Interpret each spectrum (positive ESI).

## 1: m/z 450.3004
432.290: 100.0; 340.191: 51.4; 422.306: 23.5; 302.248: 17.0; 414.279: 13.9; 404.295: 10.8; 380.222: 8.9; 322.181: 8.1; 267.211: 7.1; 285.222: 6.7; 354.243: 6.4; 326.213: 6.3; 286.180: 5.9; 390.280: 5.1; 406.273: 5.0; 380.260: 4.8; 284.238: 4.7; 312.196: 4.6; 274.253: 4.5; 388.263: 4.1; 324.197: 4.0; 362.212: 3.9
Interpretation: Peaks explained: 432.290 C29H38NO2+, 422.306 C28H40NO2+, 414.279 C29H36NO+, 404.295 C28H38NO+, 340.191 C21H26NO3+, 302.248 C20H32NO+. Composition C29H40NO3+; not identified further. Estimated probability 0.99. RT = 26.0 min

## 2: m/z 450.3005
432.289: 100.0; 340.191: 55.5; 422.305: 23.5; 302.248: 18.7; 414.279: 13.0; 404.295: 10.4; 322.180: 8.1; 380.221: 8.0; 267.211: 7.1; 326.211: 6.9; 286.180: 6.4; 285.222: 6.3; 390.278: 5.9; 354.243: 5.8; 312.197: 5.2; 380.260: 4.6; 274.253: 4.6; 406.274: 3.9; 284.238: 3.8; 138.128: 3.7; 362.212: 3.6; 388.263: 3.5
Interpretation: Main product ions: 432.289 C29H38NO2+, 422.305 C28H40NO2+, 340.191 C21H26NO3+, 302.248 C20H32NO+. Composition C29H40NO3+; not identified further. Estimated probability 0.99. RT = 26.1 min

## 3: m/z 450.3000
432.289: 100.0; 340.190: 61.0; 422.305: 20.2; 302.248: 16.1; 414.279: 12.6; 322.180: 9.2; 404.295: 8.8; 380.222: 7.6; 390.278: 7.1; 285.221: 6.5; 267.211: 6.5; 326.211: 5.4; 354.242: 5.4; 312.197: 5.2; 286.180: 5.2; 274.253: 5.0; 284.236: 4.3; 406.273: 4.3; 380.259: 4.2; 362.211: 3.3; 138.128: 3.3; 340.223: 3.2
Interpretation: Main product ions: 432.289 C29H38NO2+, 422.305 C28H40NO2+, 340.190 C21H26NO3+, 302.248 C20H32NO+. Composition C29H40NO3+; not identified further. Estimated probability 0.99. RT = 26.1 min

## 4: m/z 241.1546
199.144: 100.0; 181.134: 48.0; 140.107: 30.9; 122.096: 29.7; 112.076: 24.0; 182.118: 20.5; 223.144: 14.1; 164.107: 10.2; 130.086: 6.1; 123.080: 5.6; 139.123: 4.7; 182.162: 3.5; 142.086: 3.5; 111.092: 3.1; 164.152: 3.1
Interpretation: Composition C12H21N2O3+; not identified further. Estimated probability 0.99. RT = 26.1 min

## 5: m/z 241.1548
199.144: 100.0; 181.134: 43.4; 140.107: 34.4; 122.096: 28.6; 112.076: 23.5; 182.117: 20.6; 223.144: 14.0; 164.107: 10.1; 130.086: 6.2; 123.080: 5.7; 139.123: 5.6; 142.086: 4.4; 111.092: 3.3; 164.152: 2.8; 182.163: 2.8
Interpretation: Fragments: 199.144 C10H19N2O2+, 181.134 C10H17N2O+. Composition C12H21N2O3+; not identified further. Estimated probability 0.99. RT = 26.1 min

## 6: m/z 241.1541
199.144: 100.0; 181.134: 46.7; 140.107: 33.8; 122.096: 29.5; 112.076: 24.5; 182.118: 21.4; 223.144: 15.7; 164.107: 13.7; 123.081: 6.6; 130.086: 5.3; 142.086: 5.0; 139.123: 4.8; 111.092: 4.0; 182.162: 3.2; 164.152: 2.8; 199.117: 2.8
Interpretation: Assigned ions: 199.144 C10H19N2O2+, 181.134 C10H17N2O+, 140.107 C8H14NO+, 122.096 C8H12N+. Composition C12H21N2O3+; not identified further. Estimated probability 0.99. RT = 26.1 min

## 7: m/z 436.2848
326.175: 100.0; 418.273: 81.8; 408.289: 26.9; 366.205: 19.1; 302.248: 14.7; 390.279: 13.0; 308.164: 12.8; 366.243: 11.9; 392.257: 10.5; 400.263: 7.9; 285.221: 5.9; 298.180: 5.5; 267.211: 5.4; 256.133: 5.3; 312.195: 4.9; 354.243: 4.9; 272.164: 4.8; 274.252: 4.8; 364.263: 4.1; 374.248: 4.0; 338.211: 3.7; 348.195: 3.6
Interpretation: Composition C28H38NO3+; not identified further. Estimated probability 0.97. RT = 26.1 min

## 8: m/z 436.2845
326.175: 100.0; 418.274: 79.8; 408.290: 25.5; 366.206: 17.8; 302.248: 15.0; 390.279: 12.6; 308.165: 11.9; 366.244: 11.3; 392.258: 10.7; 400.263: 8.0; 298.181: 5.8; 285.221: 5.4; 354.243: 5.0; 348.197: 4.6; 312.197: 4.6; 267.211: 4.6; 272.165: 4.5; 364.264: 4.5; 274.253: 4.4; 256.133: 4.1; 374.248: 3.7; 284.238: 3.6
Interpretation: Composition C28H38NO3+; not identified further. Estimated probability 0.97. RT = 26.2 min

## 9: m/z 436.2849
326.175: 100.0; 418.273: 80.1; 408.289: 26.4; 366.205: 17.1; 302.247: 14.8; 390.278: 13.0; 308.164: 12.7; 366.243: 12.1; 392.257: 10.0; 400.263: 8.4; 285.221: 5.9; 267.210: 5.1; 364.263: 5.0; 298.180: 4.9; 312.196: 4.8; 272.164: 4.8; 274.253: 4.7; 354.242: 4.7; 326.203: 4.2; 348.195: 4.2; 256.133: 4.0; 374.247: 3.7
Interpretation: Fragment formulas: 418.273 C28H36NO2+, 326.175 C20H24NO3+. Composition C28H38NO3+; not identified further. Estimated probability 0.97. RT = 26.2 min

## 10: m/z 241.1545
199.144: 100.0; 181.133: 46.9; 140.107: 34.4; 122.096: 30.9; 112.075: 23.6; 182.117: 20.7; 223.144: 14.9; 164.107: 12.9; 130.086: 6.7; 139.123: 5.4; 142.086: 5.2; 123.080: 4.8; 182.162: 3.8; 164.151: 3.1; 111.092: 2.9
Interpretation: Ion C12H21N2O3+, likely [M+H]+ of C12H20N2O3; structure open. Estimated probability 0.84. RT = 26.2 min

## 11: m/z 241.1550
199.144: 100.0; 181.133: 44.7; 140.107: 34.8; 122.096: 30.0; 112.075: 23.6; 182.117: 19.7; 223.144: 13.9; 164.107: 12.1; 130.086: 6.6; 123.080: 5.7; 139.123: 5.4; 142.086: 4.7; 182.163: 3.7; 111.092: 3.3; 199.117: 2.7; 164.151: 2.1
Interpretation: Main product ions: 199.144 C10H19N2O2+, 181.133 C10H17N2O+. Ion C12H21N2O3+, likely [M+H]+ of C12H20N2O3; structure open. Estimated probability 0.84. RT = 26.2 min

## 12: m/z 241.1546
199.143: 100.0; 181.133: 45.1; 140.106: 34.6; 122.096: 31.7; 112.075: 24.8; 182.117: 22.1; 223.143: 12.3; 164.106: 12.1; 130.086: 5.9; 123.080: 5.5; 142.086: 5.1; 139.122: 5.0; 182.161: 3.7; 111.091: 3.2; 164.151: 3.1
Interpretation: Fragments: 199.143 C10H19N2O2+, 182.117 C10H16NO2+, 181.133 C10H17N2O+, 140.106 C8H14NO+, 122.096 C8H12N+, 112.075 C6H10NO+. Ion C12H21N2O3+, likely [M+H]+ of C12H20N2O3; structure open. Estimated probability 0.84. RT = 26.2 min

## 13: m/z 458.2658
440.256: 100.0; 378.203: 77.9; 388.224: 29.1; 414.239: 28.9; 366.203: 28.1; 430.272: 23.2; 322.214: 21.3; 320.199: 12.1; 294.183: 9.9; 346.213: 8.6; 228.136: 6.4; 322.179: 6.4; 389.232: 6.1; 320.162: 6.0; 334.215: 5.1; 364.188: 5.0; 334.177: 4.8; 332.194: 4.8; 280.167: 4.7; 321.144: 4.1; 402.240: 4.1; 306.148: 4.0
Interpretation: Composition C28H37NNaO3+; not identified further. This ion alone may not settle the call. Estimated probability 0.94. RT = 26.3 min

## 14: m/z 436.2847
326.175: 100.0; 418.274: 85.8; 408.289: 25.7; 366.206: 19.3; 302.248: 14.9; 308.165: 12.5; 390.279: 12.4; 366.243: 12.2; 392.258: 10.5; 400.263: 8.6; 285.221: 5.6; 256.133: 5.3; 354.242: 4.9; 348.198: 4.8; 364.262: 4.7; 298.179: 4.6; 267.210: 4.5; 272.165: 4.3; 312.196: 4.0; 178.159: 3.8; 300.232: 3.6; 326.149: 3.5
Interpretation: Composition C28H38NO3+; not identified further. Estimated probability 0.97. RT = 26.3 min

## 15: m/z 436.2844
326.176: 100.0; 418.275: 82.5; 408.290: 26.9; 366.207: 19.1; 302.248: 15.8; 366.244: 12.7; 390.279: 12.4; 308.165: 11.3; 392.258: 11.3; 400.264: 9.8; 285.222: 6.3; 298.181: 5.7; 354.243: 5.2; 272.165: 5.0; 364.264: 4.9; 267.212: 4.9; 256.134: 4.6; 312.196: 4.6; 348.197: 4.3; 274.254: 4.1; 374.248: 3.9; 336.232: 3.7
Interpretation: Peaks explained: 418.275 C28H36NO2+, 408.290 C27H38NO2+, 366.207 C23H28NO3+, 326.176 C20H24NO3+. Composition C28H38NO3+; not identified further. Estimated probability 0.97. RT = 26.3 min

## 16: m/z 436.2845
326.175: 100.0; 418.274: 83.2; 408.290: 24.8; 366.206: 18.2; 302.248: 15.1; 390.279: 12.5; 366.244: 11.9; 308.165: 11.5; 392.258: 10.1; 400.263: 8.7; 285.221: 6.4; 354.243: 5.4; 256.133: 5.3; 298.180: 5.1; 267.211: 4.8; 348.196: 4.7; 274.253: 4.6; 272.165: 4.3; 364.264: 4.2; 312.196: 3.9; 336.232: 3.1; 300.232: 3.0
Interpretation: Fragment formulas: 418.274 C28H36NO2+, 408.290 C27H38NO2+, 390.279 C27H36NO+, 366.206 C23H28NO3+, 326.175 C20H24NO3+, 302.248 C20H32NO+. Composition C28H38NO3+; not identified further. Estimated probability 0.97. RT = 26.3 min

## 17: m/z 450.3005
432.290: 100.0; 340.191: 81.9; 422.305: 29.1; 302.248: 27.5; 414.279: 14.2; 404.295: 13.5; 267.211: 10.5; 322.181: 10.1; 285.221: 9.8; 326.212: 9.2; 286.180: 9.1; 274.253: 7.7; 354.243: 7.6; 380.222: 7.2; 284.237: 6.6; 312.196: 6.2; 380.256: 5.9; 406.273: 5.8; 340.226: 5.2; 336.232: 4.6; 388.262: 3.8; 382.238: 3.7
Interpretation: Fragments: 432.290 C29H38NO2+, 422.305 C28H40NO2+, 340.191 C21H26NO3+. Composition C29H40NO3+; not identified further. Estimated probability 0.99. RT = 26.3 min

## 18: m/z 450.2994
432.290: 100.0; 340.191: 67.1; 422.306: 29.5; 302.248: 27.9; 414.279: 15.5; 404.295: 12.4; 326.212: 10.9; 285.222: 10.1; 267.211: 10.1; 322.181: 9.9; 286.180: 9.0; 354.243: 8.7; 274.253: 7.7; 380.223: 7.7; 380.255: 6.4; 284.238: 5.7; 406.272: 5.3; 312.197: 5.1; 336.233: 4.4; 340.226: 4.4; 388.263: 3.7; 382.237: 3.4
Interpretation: Composition C29H40NO3+; not identified further. Estimated probability 0.99. RT = 26.3 min

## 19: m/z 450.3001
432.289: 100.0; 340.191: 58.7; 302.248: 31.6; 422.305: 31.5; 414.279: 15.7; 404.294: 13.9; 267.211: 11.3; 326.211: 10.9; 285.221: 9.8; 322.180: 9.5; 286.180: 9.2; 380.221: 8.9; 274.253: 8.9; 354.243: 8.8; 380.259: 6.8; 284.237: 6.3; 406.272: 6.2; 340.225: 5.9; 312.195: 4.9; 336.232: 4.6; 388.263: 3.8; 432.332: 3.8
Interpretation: Composition C29H40NO3+; not identified further. Estimated probability 0.99. RT = 26.3 min

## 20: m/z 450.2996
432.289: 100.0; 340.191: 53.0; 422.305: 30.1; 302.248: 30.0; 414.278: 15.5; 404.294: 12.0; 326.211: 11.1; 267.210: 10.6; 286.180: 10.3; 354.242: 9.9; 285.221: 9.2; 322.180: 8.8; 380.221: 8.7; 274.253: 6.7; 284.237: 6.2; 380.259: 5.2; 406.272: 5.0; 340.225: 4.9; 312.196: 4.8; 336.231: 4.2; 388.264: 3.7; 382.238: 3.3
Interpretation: Peaks explained: 432.289 C29H38NO2+, 422.305 C28H40NO2+, 340.191 C21H26NO3+. Composition C29H40NO3+; not identified further. Estimated probability 0.99. RT = 26.4 min

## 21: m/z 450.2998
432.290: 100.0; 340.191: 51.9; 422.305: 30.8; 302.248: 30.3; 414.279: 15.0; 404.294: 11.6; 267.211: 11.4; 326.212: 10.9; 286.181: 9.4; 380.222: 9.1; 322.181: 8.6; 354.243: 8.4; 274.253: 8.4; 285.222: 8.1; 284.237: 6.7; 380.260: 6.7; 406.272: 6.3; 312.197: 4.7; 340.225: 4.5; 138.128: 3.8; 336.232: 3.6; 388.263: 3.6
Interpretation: Peaks explained: 432.290 C29H38NO2+, 340.191 C21H26NO3+. Composition C29H40NO3+; not identified further. Estimated probability 0.99. RT = 26.4 min

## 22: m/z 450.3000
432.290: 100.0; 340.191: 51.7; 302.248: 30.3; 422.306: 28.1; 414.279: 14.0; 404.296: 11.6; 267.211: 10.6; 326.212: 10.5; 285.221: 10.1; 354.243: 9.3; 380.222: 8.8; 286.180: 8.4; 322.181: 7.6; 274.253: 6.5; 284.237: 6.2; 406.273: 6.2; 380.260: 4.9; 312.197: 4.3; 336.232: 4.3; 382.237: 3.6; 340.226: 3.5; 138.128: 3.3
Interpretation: Composition C29H40NO3+; not identified further. Estimated probability 0.99. RT = 26.4 min

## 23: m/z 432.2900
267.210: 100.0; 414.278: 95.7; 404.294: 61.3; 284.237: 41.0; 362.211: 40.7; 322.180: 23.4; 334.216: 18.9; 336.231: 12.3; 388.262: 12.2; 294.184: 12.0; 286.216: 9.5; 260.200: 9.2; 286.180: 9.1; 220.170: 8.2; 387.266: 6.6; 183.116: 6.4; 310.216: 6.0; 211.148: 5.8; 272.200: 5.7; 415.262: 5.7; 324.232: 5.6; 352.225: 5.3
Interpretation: Composition C29H38NO2+; not identified further. Estimated probability 0.99. RT = 26.4 min

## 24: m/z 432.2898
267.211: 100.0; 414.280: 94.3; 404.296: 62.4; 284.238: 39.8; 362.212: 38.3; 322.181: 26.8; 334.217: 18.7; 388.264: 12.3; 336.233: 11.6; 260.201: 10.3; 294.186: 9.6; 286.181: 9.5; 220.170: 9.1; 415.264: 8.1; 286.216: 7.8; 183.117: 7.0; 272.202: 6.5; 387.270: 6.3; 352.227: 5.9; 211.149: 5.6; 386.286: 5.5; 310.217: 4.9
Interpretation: Composition C29H38NO2+; not identified further. Estimated probability 0.99. Co-elutes with scan 20, which gives this ion as a fragment: possibly formed in the source. RT = 26.5 min

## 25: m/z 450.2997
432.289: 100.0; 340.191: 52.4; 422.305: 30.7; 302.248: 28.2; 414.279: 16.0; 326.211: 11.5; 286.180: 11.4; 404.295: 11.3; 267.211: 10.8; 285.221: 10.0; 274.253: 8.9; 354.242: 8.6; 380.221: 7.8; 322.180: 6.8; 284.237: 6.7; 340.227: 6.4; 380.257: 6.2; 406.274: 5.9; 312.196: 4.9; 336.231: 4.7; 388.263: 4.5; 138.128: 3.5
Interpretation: Composition C29H40NO3+; not identified further. Estimated probability 0.99. RT = 26.5 min

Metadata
Sample origin: Actinomycetes
Sample: extract: ethyl acetate
Title: T ISH SEVEN STRAIN MODELLING
